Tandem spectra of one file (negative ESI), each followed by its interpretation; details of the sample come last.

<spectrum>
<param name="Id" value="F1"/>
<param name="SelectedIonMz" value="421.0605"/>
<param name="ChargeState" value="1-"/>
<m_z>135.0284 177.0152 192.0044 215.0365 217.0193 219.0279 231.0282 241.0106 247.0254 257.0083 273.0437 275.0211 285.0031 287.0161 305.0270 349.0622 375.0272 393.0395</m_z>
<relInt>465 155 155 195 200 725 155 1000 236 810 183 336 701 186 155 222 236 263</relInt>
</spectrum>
Formula only (level 4): ion C22H11F2N2O5-; adduct uncertain. Retention time: 0.5 min.

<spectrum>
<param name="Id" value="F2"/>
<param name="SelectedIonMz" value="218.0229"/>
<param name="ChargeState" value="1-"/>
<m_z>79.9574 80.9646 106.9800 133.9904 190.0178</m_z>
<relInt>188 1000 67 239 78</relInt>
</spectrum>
C6H8N3O4S-; most likely C6H9N3O4S as [M-H]-. No structure assigned. Confidence 0.75. Retention time: 0.8 min.
Annotated peaks: m/z 80.9646 HO3S-; m/z 106.9800 C2H3O3S-

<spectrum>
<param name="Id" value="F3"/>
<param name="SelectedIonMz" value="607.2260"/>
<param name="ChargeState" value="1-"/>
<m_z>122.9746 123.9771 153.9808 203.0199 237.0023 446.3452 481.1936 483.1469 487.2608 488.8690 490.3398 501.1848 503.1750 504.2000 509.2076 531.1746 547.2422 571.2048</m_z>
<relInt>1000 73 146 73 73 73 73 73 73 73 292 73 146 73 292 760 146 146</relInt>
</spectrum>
C33H36FN2O6S- fits the precursor and fragments; [M-H]- of C33H37FN2O6S. Structure not assigned. Retention time: 1.4 min.
Annotated peaks: m/z 122.9746 C2FO5-; m/z 503.1750 C30H28FO4S-; m/z 504.2000 C33H27FNO3-

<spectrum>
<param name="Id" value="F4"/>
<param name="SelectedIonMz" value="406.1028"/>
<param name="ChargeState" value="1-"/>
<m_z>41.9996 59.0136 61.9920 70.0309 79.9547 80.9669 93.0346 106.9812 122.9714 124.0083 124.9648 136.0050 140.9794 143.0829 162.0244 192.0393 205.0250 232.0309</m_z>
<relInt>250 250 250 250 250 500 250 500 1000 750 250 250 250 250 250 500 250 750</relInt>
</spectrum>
Best formula C16H20F3N3O4S as [M-H]-; not identified further. Retention time: 1.7 min.
Annotated peaks: m/z 41.9996 CNO-; m/z 59.0136 C2H3O2-; m/z 70.0309 C3H4NO-; m/z 80.9669 HO3S-; m/z 93.0346 C6H5O-; m/z 106.9812 C2H3O3S-; m/z 124.0083 C2H6NO3S-; m/z 162.0244 C5H8NO3S-

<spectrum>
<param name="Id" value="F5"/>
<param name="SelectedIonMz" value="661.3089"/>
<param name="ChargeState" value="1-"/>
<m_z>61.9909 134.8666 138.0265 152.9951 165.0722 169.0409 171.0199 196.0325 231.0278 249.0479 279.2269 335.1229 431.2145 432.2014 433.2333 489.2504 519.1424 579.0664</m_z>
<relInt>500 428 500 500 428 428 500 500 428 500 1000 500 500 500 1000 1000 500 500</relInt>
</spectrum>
Precursor ion composition C34H39F2N8O4-; no structure assigned. Retention time: 4.1 min.
Annotated peaks: m/z 519.1424 C24H17F2N8O4-

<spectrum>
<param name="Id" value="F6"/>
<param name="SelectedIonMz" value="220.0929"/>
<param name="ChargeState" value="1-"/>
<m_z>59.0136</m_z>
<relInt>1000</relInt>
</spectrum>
The ion is C7H14N3O5-. Confidence 0.98. Retention time: 4.3 min.
Annotated peaks: m/z 59.0136 C2H3O2-
Chance of each structure: NC(N)=NC1C(O)OC(CO)C(O)C1O as [M-H]-: 0.06; 5-azidopentane-1,2,4-triol, [N-]=[N+]=NCC(O)CC(O)CO as [M+CH3COO]-: 0.04; none of these: 0.90

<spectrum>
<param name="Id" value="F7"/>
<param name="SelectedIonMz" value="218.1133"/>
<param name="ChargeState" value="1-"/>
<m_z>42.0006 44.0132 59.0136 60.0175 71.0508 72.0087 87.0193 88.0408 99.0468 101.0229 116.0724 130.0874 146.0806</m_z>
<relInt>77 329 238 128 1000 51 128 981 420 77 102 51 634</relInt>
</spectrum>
C8H16N3O4-; most likely C8H17N3O4 as [M-H]-. No structure assigned. Confidence 0.90. Retention time: 4.3 min.
Annotated peaks: m/z 44.0132 CH2NO-; m/z 59.0136 C2H3O2-; m/z 71.0508 C4H7O-; m/z 72.0087 C2H2NO2-; m/z 87.0193 C2H3N2O2-; m/z 88.0408 C3H6NO2-; m/z 99.0468 C5H7O2-; m/z 116.0724 C5H10NO2-; m/z 130.0874 C6H12NO2-

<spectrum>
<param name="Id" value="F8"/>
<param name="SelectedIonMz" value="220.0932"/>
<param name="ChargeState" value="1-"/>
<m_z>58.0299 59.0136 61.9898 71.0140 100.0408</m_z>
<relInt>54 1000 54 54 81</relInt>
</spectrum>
The ion is C7H14N3O5-. Confidence 0.98. Retention time: 4.4 min.
Annotated peaks: m/z 58.0299 C2H4NO-; m/z 59.0136 C2H3O2-; m/z 71.0140 C3H3O2-; m/z 100.0408 C4H6NO2-
Chance of each structure: NC(N)=NC1C(O)OC(CO)C(O)C1O as [M-H]-: 0.06; 5-azidopentane-1,2,4-triol, [N-]=[N+]=NCC(O)CC(O)CO as [M+CH3COO]-: 0.04; none of these: 0.90

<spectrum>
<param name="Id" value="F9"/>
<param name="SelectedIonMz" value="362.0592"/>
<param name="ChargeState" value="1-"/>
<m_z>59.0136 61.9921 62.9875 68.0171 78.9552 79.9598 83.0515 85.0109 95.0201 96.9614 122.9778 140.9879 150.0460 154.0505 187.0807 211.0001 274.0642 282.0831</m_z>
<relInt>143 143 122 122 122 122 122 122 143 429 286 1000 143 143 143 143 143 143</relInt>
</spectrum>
C16H13FN3O4S- fits the precursor and fragments; [M-H]- of C16H14FN3O4S. Structure not assigned. Retention time: 4.4 min.
Annotated peaks: m/z 59.0136 C2H3O2-; m/z 83.0515 C5H7O-; m/z 96.9614 HO4S-; m/z 122.9778 C2H3O4S-; m/z 154.0505 C7H8NO3-

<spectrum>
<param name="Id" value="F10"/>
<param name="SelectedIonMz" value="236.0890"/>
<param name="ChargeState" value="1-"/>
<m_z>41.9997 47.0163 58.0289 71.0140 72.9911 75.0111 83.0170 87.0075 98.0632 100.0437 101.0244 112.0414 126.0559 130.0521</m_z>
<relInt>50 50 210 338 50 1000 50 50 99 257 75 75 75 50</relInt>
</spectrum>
The ion is best explained as C10H13F3NO2-. Retention time: 5.2 min.
Annotated peaks: m/z 41.9997 CNO-; m/z 58.0289 C2H4NO-; m/z 71.0140 C3H3O2-; m/z 72.9911 F3O-; m/z 98.0632 C5H8NO-; m/z 101.0244 C2H4F3O-; m/z 112.0414 C5H6NO2-

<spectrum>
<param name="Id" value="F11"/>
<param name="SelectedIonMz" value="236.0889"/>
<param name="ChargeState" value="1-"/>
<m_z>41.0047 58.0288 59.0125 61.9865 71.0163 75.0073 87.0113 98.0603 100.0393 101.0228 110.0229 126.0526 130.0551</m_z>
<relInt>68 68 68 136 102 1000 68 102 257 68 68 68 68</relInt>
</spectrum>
Level 4: C10H13F3NO2-. Retention time: 5.6 min.
Annotated peaks: m/z 41.0047 C2HO-; m/z 58.0288 C2H4NO-; m/z 75.0073 C3HF2-; m/z 98.0603 C5H8NO-; m/z 100.0393 C2H5F3N-; m/z 110.0229 C3H3F3N-

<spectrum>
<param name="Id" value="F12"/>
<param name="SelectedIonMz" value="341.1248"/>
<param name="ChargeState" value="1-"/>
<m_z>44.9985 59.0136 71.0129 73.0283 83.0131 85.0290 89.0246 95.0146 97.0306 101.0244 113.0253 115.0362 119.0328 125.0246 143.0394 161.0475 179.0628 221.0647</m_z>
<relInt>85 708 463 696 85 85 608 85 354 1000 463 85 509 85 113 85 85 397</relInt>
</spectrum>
C16H21O8-; most likely C16H22O8 as [M-H]-. No structure assigned. Class: Organooxygen compounds. Confidence 0.93. Retention time: 6.1 min.
Annotated peaks: m/z 44.9985 CHO2-; m/z 59.0136 C2H3O2-; m/z 71.0129 C3H3O2-; m/z 83.0131 C4H3O2-; m/z 85.0290 C4H5O2-; m/z 89.0246 C3H5O3-; m/z 95.0146 C5H3O2-; m/z 97.0306 C5H5O2-; m/z 101.0244 C4H5O3-; m/z 113.0253 C5H5O3-; m/z 125.0246 C6H5O3-; m/z 161.0475 C6H9O5-; m/z 221.0647 C15H9O2-

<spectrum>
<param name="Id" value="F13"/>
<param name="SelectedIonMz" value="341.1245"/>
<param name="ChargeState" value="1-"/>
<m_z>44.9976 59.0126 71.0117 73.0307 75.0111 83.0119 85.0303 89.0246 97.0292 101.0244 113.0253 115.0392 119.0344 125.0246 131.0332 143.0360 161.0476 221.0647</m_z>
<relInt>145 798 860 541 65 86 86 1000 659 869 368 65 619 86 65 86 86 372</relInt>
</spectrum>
C16H21O8-; most likely C16H22O8 as [M-H]-. No structure assigned. Class: Organooxygen compounds. Confidence 0.93. Retention time: 6.3 min.
Annotated peaks: m/z 44.9976 CHO2-; m/z 73.0307 C3H5O2-; m/z 85.0303 C4H5O2-; m/z 89.0246 C3H5O3-; m/z 97.0292 C5H5O2-; m/z 101.0244 C4H5O3-; m/z 113.0253 C5H5O3-; m/z 119.0344 C4H7O4-; m/z 125.0246 C6H5O3-; m/z 143.0360 C6H7O4-; m/z 161.0476 C6H9O5-; m/z 221.0647 C15H9O2-

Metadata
Organism or sample type: Haliotis discus hannai
MS platform: ABI Sciex 5600 TripleTOF
This injection: material: hepatopancreas; acclimation: 30 °C for 62 days; method: negative ion mode, HILIC; treatment: 31 °C acute heat for 3 hours; heat exposure: group H exposure to 31°C for 3hours; chromatography: HILIC; Acquity UPLC BEH Amide (100 x 2.1mm, 1.7µm)
Project: Metabolomics Adaptation of Juvenile Pacific Abalone Haliotis discus hannai to Heat Stress
